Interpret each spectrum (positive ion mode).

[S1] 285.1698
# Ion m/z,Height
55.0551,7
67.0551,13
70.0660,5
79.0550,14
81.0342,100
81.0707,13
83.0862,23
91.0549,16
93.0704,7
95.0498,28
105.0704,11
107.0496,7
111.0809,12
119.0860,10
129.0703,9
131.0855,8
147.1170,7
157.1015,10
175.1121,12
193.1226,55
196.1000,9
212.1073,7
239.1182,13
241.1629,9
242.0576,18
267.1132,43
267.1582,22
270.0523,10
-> Composition C15H25O5+; not identified further. Confidence 1.00. Energy setting: 27.5.
Possible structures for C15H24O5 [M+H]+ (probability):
O=C(CCCCCCCc1ccco1)OCC(O)CO (in silico), p=11%
CCC=CCC1C(=O)CCC1CC(=O)OCC(O)CO, p=10%
other, p=79%
Fragment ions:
193.1226: C12H17O2+ (loss of C3H8O3)
175.1121: C12H15O+ (loss of C3H10O4)
157.1015: C12H13+ (loss of C3H12O5)
147.1170: C11H15+ (loss of C4H10O5)
131.0855: C10H11+ (loss of C5H14O5)
129.0703: C10H9+ (loss of C5H16O5)
119.0860: C9H11+ (loss of C6H14O5)
111.0809: C7H11O+ (loss of C8H14O4)
107.0496: C7H7O+ (loss of C8H18O4)
105.0704: C8H9+ (loss of C7H16O5)
95.0498: C6H7O+ (loss of C9H18O4)
93.0704: C7H9+ (loss of C8H16O5)
91.0549: C7H7+ (loss of C8H18O5)
83.0862: C6H11+
81.0707: C6H9+
81.0342: C5H5O+
79.0550: C6H7+
67.0551: C5H7+
55.0551: C4H7+

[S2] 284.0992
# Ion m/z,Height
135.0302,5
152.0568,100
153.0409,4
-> Likely formula C10H13N5O5 ([M+H]+, ion C10H14N5O5+). Likely class: Purine nucleosides. Confidence 1.00. Energy setting: 27.5.
Possible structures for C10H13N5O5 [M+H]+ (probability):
Guanosine, Nc1nc2c(ncn2C2OC(CO)C(O)C2O)c(=O)[nH]1, p=43%
other, p=57%
Fragment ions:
153.0409: C5H5N4O2+ (loss of C5H9NO3)
152.0568: C5H6N5O+ (loss of C5H8O4)
135.0302: C5H3N4O+ (loss of C5H11NO4)

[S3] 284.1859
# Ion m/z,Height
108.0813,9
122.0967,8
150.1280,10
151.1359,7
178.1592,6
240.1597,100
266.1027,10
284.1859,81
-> Composition C15H26NO4+; not identified further. Confidence 0.98. Energy setting: 27.5.
Fragment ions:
284.1859: C15H26NO4+ precursor
240.1597: C13H22NO3+ (loss of C2H4O)
178.1592: C12H20N+ (loss of C3H6O4)
150.1280: C10H16N+ (loss of C5H10O4)
122.0967: C8H12N+ (loss of C7H14O4)
108.0813: C7H10N+ (loss of C8H16O4)

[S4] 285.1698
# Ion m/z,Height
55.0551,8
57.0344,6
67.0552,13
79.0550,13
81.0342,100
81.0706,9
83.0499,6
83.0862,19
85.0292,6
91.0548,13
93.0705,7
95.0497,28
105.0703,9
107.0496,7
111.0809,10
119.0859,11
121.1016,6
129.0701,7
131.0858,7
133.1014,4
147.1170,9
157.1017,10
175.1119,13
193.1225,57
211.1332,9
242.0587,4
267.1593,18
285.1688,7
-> Likely formula C15H24O5 ([M+H]+, ion C15H25O5+). Likely class: Fatty Acyls. Confidence 0.72. Energy setting: 27.5.
Possible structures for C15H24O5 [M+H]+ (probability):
O=C(CCCCCCCc1ccco1)OCC(O)CO (in silico), p=11%
CCC=CCC1C(=O)CCC1CC(=O)OCC(O)CO, p=10%
other, p=79%
Fragment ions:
285.1688: C15H25O5+ precursor
267.1593: C15H23O4+ (loss of H2O)
211.1332: C12H19O3+ (loss of C3H6O2)
193.1225: C12H17O2+ (loss of C3H8O3)
175.1119: C12H15O+ (loss of C3H10O4)
157.1017: C12H13+ (loss of C3H12O5)
147.1170: C11H15+ (loss of C4H10O5)
133.1014: C10H13+ (loss of C5H12O5)
131.0858: C10H11+ (loss of C5H14O5)
129.0701: C10H9+ (loss of C5H16O5)
121.1016: C9H13+ (loss of C6H12O5)
119.0859: C9H11+ (loss of C6H14O5)
111.0809: C7H11O+ (loss of C8H14O4)
107.0496: C7H7O+ (loss of C8H18O4)
105.0703: C8H9+ (loss of C7H16O5)
95.0497: C6H7O+ (loss of C9H18O4)
93.0705: C7H9+ (loss of C8H16O5)
91.0548: C7H7+ (loss of C8H18O5)
85.0292: C4H5O2+
83.0862: C6H11+
83.0499: C5H7O+
81.0706: C6H9+
81.0342: C5H5O+
79.0550: C6H7+
67.0552: C5H7+
57.0344: C3H5O+
55.0551: C4H7+

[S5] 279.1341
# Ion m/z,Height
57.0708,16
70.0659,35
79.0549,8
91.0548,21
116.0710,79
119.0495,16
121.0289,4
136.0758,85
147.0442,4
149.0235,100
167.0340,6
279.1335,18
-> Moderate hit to tyrosyl-proline, NC(Cc1ccc(O)cc1)C(=O)N1CCCC1C(=O)O; C14H18N2O4 as [M+H]+. The formula is firmer than the structure. (Carboxylic acids and derivatives). Energy setting: 27.5.
Fragment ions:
279.1335: C14H19N2O4+ precursor
149.0235: C8H5O3+ (loss of C6H14N2O)
147.0442: C9H7O2+ (loss of C5H12N2O2)
136.0758: C8H10NO+ (loss of C6H9NO3)
119.0495: C8H7O+ (loss of C6H12N2O3)
116.0710: C5H10NO2+ (loss of C9H9NO2)
91.0548: C7H7+ (loss of C7H12N2O4)
70.0659: C4H8N+

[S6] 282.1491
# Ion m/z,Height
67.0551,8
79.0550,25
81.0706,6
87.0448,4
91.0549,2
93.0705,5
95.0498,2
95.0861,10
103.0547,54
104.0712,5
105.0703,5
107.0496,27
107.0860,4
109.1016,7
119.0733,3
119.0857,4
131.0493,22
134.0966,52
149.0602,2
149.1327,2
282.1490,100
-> Composition C18H20NO2+; not identified further. Confidence 0.99. Energy setting: 27.5.
Fragment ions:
282.1490: C18H20NO2+ precursor
149.0602: C9H9O2+ (loss of C9H11N)
134.0966: C9H12N+ (loss of C9H8O2)
131.0493: C9H7O+ (loss of C9H13NO)
119.0857: C9H11+ (loss of C9H9NO2)
109.1016: C8H13+ (loss of C10H7NO2)
107.0860: C8H11+ (loss of C10H9NO2)
107.0496: C7H7O+ (loss of C11H13NO)
105.0703: C8H9+ (loss of C10H11NO2)
104.0712: C4H10NO2+ (loss of C14H10)
103.0547: C8H7+ (loss of C10H13NO2)
95.0861: C7H11+ (loss of C11H9NO2)
95.0498: C6H7O+ (loss of C12H13NO)
93.0705: C7H9+ (loss of C11H11NO2)
91.0549: C7H7+ (loss of C11H13NO2)
87.0448: C4H7O2+ (loss of C14H13N)
81.0706: C6H9+
79.0550: C6H7+
67.0551: C5H7+

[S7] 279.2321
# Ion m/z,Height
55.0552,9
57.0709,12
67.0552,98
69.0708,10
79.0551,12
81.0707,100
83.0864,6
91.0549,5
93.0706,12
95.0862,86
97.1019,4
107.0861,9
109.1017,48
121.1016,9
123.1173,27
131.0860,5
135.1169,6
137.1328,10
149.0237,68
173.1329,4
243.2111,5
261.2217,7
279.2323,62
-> Composition C18H31O2+; not identified further. Likely class: Fatty Acyls. Confidence 1.00. Energy setting: 27.5.
Fragment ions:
279.2323: C18H31O2+ precursor
261.2217: C18H29O+ (loss of H2O)
243.2111: C18H27+ (loss of 2 H2O)
137.1328: C10H17+ (loss of C8H14O2)
135.1169: C10H15+ (loss of C8H16O2)
131.0860: C10H11+ (loss of C8H20O2)
123.1173: C9H15+ (loss of C9H16O2)
121.1016: C9H13+ (loss of C9H18O2)
109.1017: C8H13+ (loss of C10H18O2)
107.0861: C8H11+ (loss of C10H20O2)
97.1019: C7H13+ (loss of C11H18O2)
95.0862: C7H11+ (loss of C11H20O2)
93.0706: C7H9+ (loss of C11H22O2)
91.0549: C7H7+ (loss of C11H24O2)
83.0864: C6H11+ (loss of C12H20O2)
81.0707: C6H9+ (loss of C12H22O2)
79.0551: C6H7+
69.0708: C5H9+
67.0552: C5H7+
57.0709: C4H9+
55.0552: C4H7+

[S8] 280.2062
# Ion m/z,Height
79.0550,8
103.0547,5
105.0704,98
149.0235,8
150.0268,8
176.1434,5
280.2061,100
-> Composition C20H26N+; not identified further. Confidence 0.99. Energy setting: 27.5.
Fragment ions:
280.2061: C20H26N+ precursor
176.1434: C12H18N+ (loss of C8H8)
105.0704: C8H9+ (loss of C12H17N)
103.0547: C8H7+ (loss of C12H19N)
79.0550: C6H7+

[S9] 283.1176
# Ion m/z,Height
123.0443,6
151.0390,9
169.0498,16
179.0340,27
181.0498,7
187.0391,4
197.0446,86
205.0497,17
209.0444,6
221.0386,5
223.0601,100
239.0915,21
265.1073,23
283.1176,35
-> Likely formula C14H18O6 ([M+H]+, ion C14H19O6+). Confidence 0.80. Energy setting: 27.5.
Fragment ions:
283.1176: C14H19O6+ precursor
265.1073: C14H17O5+ (loss of H2O)
239.0915: C12H15O5+ (loss of C2H4O)
223.0601: C11H11O5+ (loss of C3H8O)
209.0444: C10H9O5+ (loss of C4H10O)
205.0497: C11H9O4+ (loss of C3H10O2)
197.0446: C9H9O5+ (loss of C5H10O)
187.0391: C11H7O3+ (loss of C3H12O3)
181.0498: C9H9O4+ (loss of C5H10O2)
179.0340: C9H7O4+ (loss of C5H12O2)
169.0498: C8H9O4+ (loss of C6H10O2)
151.0390: C8H7O3+ (loss of C6H12O3)
123.0443: C7H7O2+ (loss of C7H12O4)

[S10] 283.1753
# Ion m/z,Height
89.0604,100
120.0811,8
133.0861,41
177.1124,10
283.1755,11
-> Hexaethylene glycol, C12H26O7, [M+H]+, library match (level 2). SMILES OCCOCCOCCOCCOCCOCCO. Compound class: Organic oxygen compounds > Organooxygen compounds. Energy setting: 27.5.
Fragment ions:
283.1755: C12H27O7+ precursor
177.1124: C8H17O4+ (loss of C4H10O3)
133.0861: C6H13O3+ (loss of C6H14O4)
89.0604: C4H9O2+ (loss of C8H18O5)

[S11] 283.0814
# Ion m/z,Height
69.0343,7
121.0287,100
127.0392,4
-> Composition C13H15O7+; not identified further. Confidence 1.00. Energy setting: 27.5.
Fragment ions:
127.0392: C6H7O3+ (loss of C7H8O4)
121.0287: C7H5O2+ (loss of C6H10O5)
69.0343: C4H5O+

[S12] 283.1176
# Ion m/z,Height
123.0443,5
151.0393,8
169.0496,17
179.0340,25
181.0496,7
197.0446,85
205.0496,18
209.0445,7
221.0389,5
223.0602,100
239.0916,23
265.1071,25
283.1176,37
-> Likely formula C14H18O6 ([M+H]+, ion C14H19O6+). Confidence 0.80. Energy setting: 27.5.
Fragment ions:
283.1176: C14H19O6+ precursor
265.1071: C14H17O5+ (loss of H2O)
239.0916: C12H15O5+ (loss of C2H4O)
223.0602: C11H11O5+ (loss of C3H8O)
209.0445: C10H9O5+ (loss of C4H10O)
205.0496: C11H9O4+ (loss of C3H10O2)
197.0446: C9H9O5+ (loss of C5H10O)
181.0496: C9H9O4+ (loss of C5H10O2)
179.0340: C9H7O4+ (loss of C5H12O2)
169.0496: C8H9O4+ (loss of C6H10O2)
151.0393: C8H7O3+ (loss of C6H12O3)
123.0443: C7H7O2+ (loss of C7H12O4)

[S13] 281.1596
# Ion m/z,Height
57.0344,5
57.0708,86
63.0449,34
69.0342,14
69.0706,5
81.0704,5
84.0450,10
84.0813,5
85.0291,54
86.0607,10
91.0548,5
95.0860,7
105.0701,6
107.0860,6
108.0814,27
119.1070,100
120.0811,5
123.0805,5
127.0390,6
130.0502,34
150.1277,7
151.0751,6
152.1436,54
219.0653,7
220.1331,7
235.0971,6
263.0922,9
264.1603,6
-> Likely formula C12H24O7 ([M+H]+, ion C12H25O7+). Confidence 0.96. Energy setting: 27.5.
Possible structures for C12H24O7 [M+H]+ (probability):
2-(2-butoxyethoxy)-6-(hydroxymethyl)oxane-3,4,5-triol, CCCCOCCOC1OC(CO)C(O)C(O)C1O (in silico), p=15%
other, p=85%
Fragment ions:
151.0751: C9H11O2+ (loss of C3H14O5)
127.0390: C6H7O3+ (loss of C6H18O4)
123.0805: C8H11O+ (loss of C4H14O6)
119.1070: C6H15O2+ (loss of C6H10O5)
107.0860: C8H11+ (loss of C4H14O7)
105.0701: C8H9+ (loss of C4H16O7)
95.0860: C7H11+ (loss of C5H14O7)
91.0548: C7H7+ (loss of C5H18O7)
85.0291: C4H5O2+ (loss of C8H20O5)
81.0704: C6H9+
69.0706: C5H9+
69.0342: C4H5O+
63.0449: C2H7O2+
57.0708: C4H9+
57.0344: C3H5O+

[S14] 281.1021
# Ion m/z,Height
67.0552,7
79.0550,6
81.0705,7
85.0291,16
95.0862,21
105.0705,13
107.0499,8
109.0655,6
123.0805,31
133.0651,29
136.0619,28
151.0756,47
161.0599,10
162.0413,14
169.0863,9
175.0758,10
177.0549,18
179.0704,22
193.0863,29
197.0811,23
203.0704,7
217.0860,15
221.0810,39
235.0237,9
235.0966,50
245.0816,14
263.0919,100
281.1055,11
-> Likely formula C14H16O6 ([M+H]+, ion C14H17O6+). Confidence 0.88. Energy setting: 27.5.
Possible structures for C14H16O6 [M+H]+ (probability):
CC12OC3(C)C4OC(=O)C1C1(C)OC4(C)C3C(=O)OC21, p=5%
CC12OC3(C)C4C(=O)OC1C1(C)OC4(C)C3C(=O)OC21, p=4%
6-(5-acetyl-4-hydroxy-6-oxopyran-2-yl)hept-2-enoic acid, CC(=O)c1c(O)cc(C(C)CCC=CC(=O)O)oc1=O, p=4%
other, p=87%
Fragment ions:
281.1055: C14H17O6+ precursor
263.0919: C14H15O5+ (loss of H2O)
245.0816: C14H13O4+ (loss of 2 H2O)
235.0966: C13H15O4+ (loss of CH2O2)
221.0810: C12H13O4+ (loss of C2H4O2)
217.0860: C13H13O3+ (loss of CH2O2 + H2O)
203.0704: C12H11O3+ (loss of C2H6O3)
197.0811: C10H13O4+ (loss of C4H4O2)
193.0863: C11H13O3+ (loss of C3H4O3)
179.0704: C10H11O3+ (loss of C4H6O3)
177.0549: C10H9O3+ (loss of C4H8O3)
175.0758: C11H11O2+ (loss of C3H6O4)
169.0863: C9H13O3+ (loss of C5H4O3)
161.0599: C10H9O2+ (loss of C4H8O4)
151.0756: C9H11O2+ (loss of C5H6O4)
133.0651: C9H9O+ (loss of C5H8O5)
123.0805: C8H11O+ (loss of C6H6O5)
109.0655: C7H9O+ (loss of C7H8O5)
107.0499: C7H7O+ (loss of C7H10O5)
105.0705: C8H9+ (loss of C6H8O6)
95.0862: C7H11+ (loss of C7H6O6)
85.0291: C4H5O2+ (loss of C10H12O4)
81.0705: C6H9+
79.0550: C6H7+
67.0552: C5H7+

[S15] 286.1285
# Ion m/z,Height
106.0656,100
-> Composition C13H20NO6+; not identified further. Confidence 1.00. Energy setting: 27.5.
Fragment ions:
106.0656: C7H8N+ (loss of C6H12O6)

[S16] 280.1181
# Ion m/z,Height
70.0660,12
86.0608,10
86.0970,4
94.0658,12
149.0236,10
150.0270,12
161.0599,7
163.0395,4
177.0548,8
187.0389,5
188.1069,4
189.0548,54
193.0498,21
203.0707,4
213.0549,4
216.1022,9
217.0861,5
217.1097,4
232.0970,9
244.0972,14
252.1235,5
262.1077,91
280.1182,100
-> Composition C14H18NO5+; not identified further. Confidence 0.95. Energy setting: 27.5.
Fragment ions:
280.1182: C14H18NO5+ precursor
262.1077: C14H16NO4+ (loss of H2O)
252.1235: C13H18NO4+ (loss of CO)
244.0972: C14H14NO3+ (loss of 2 H2O)
232.0970: C13H14NO3+ (loss of CH4O2)
217.0861: C13H13O3+ (loss of CH5NO2)
216.1022: C13H14NO2+ (loss of CH2O2 + H2O)
213.0549: C13H9O3+ (loss of CH9NO2)
203.0707: C12H11O3+ (loss of C2H7NO2)
193.0498: C10H9O4+ (loss of C4H9NO)
189.0548: C11H9O3+ (loss of C3H9NO2)
188.1069: C12H14NO+ (loss of C2H4O4)
187.0389: C11H7O3+ (loss of C3H11NO2)
177.0548: C10H9O3+ (loss of C4H9NO2)
163.0395: C9H7O3+ (loss of C5H11NO2)
161.0599: C10H9O2+ (loss of C4H9NO3)
149.0236: C8H5O3+ (loss of C6H13NO2)
94.0658: C6H8N+ (loss of C8H10O5)
86.0970: C5H12N+ (loss of C9H6O5)
86.0608: C4H8NO+ (loss of C10H10O4)
70.0660: C4H8N+

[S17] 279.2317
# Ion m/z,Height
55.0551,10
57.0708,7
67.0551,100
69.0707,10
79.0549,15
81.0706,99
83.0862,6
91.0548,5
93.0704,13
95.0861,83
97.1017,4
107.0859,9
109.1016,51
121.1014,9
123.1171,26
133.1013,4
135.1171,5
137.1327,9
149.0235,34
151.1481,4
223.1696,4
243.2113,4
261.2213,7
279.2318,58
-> Composition C18H31O2+; not identified further. Likely class: Fatty Acyls. Confidence 1.00. Energy setting: 27.5.
Fragment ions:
279.2318: C18H31O2+ precursor
261.2213: C18H29O+ (loss of H2O)
243.2113: C18H27+ (loss of 2 H2O)
223.1696: C14H23O2+ (loss of C4H8)
151.1481: C11H19+ (loss of C7H12O2)
137.1327: C10H17+ (loss of C8H14O2)
135.1171: C10H15+ (loss of C8H16O2)
133.1013: C10H13+ (loss of C8H18O2)
123.1171: C9H15+ (loss of C9H16O2)
121.1014: C9H13+ (loss of C9H18O2)
109.1016: C8H13+ (loss of C10H18O2)
107.0859: C8H11+ (loss of C10H20O2)
97.1017: C7H13+ (loss of C11H18O2)
95.0861: C7H11+ (loss of C11H20O2)
93.0704: C7H9+ (loss of C11H22O2)
91.0548: C7H7+ (loss of C11H24O2)
83.0862: C6H11+ (loss of C12H20O2)
81.0706: C6H9+ (loss of C12H22O2)
79.0549: C6H7+
69.0707: C5H9+
67.0551: C5H7+
57.0708: C4H9+
55.0551: C4H7+

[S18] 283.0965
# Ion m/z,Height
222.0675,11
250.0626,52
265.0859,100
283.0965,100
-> Composition C17H15O4+; not identified further. Confidence 0.99. Energy setting: 27.5.
Fragment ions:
283.0965: C17H15O4+ precursor
265.0859: C17H13O3+ (loss of H2O)
250.0626: C16H10O3+•
222.0675: C15H10O2+•

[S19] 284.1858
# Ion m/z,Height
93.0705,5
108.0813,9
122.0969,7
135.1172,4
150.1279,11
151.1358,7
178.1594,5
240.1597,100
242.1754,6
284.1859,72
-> Composition C15H26NO4+; not identified further. Confidence 0.98. Energy setting: 27.5.
Fragment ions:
284.1859: C15H26NO4+ precursor
242.1754: C13H24NO3+ (loss of C2H2O)
240.1597: C13H22NO3+ (loss of C2H4O)
178.1594: C12H20N+ (loss of C3H6O4)
150.1279: C10H16N+ (loss of C5H10O4)
135.1172: C10H15+ (loss of C5H11NO4)
122.0969: C8H12N+ (loss of C7H14O4)
108.0813: C7H10N+ (loss of C8H16O4)
93.0705: C7H9+ (loss of C8H17NO4)

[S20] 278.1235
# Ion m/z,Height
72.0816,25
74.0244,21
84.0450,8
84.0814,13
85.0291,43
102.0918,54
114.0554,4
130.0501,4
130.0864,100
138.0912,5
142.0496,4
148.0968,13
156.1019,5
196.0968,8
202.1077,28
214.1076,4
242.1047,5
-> Likely formula C11H19NO7 ([M+H]+, ion C11H20NO7+). Confidence 0.97. Energy setting: 27.5.
Fragment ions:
214.1076: C10H16NO4+ (loss of CH2O2 + H2O)
202.1077: C9H16NO4+ (loss of C2H4O3)
196.0968: C10H14NO3+ (loss of CH6O4)
156.1019: C8H14NO2+ (loss of C3H6O5)
148.0968: C6H14NO3+ (loss of C5H6O4)
142.0496: C6H8NO3+ (loss of C5H12O4)
138.0912: C8H12NO+ (loss of C3H8O6)
130.0864: C6H12NO2+ (loss of C5H8O5)
130.0501: C5H8NO3+ (loss of C6H12O4)
114.0554: C5H8NO2+ (loss of C6H12O5)
102.0918: C5H12NO+ (loss of C6H8O6)
85.0291: C4H5O2+ (loss of C7H15NO5)
84.0814: C5H10N+ (loss of C6H10O7)
84.0450: C4H6NO+ (loss of C7H14O6)
74.0244: C2H4NO2+
72.0816: C4H10N+

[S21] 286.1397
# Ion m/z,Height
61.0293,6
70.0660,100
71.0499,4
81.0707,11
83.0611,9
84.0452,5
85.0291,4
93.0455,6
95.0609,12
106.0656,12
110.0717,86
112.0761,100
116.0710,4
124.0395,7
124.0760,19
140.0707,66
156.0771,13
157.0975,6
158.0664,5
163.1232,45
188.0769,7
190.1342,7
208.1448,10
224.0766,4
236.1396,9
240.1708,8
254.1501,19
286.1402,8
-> Likely formula C12H19N3O5 ([M+H]+, ion C12H20N3O5+). Confidence 0.98. Energy setting: 27.5.
Fragment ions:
286.1402: C12H20N3O5+ precursor
208.1448: C11H18N3O+ (loss of CH2O4)
190.1342: C11H16N3+ (loss of CH4O5)
163.1232: C10H15N2+ (loss of C2H5NO5)
157.0975: C7H13N2O2+ (loss of C5H7NO3)
156.0771: C6H10N3O2+ (loss of C6H10O3)
140.0707: C7H10NO2+ (loss of C5H10N2O3)
124.0760: C7H10NO+ (loss of C5H10N2O4)
124.0395: C6H6NO2+ (loss of C6H14N2O3)
116.0710: C5H10NO2+ (loss of C7H10N2O3)
112.0761: C6H10NO+ (loss of C6H10N2O4)
110.0717: C5H8N3+ (loss of C7H12O5)
106.0656: C7H8N+ (loss of C5H12N2O5)
95.0609: C5H7N2+ (loss of C7H13NO5)
93.0455: C5H5N2+ (loss of C7H15NO5)
85.0291: C4H5O2+
84.0452: C4H6NO+
83.0611: C4H7N2+
81.0707: C6H9+
71.0499: C4H7O+
70.0660: C4H8N+
61.0293: C2H5O2+

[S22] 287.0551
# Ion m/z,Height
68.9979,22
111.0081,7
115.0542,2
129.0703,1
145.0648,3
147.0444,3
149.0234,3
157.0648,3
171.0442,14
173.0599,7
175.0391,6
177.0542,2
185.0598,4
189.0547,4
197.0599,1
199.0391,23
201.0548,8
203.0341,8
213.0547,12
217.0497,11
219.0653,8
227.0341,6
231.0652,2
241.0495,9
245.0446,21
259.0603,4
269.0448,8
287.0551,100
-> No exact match. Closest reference: Luteolinidin, Oc1cc(O)c2ccc(-c3ccc(O)c(O)c3)[o+]c2c1 ([M]+ 271.0601), shifted by +15.9949 (+O). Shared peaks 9, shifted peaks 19. Ion formula C15H11O6+. The scaffold is a hypothesis. Energy setting: 27.5.
Fragment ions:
287.0551: C15H11O6+ precursor
269.0448: C15H9O5+ (loss of H2O)
259.0603: C14H11O5+ (loss of CO)
245.0446: C13H9O5+ (loss of C2H2O)
241.0495: C14H9O4+ (loss of CH2O2)
231.0652: C13H11O4+ (loss of C2O2)
227.0341: C13H7O4+ (loss of C2H4O2)
217.0497: C12H9O4+ (loss of C3H2O2)
213.0547: C13H9O3+ (loss of C2H2O3)
203.0341: C11H7O4+ (loss of C4H4O2)
201.0548: C12H9O3+ (loss of C3H2O3)
199.0391: C12H7O3+ (loss of C3H4O3)
197.0599: C13H9O2+ (loss of C2H2O4)
189.0547: C11H9O3+ (loss of C4H2O3)
185.0598: C12H9O2+ (loss of C3H2O4)
175.0391: C10H7O3+ (loss of C5H4O3)
173.0599: C11H9O2+ (loss of C4H2O4)
171.0442: C11H7O2+ (loss of C4H4O4)
157.0648: C11H9O+ (loss of C4H2O5)
147.0444: C9H7O2+ (loss of C6H4O4)
115.0542: C9H7+ (loss of C6H4O6)
111.0081: C5H3O3+ (loss of C10H8O3)
68.9979: C3HO2+

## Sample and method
Organism listed for the study: Pleuropterus multiflorus
MS platform: Q Exactive
Project: Reference metabolome of Pleuropterus multiflorus, several tissues, redundant spectra removed
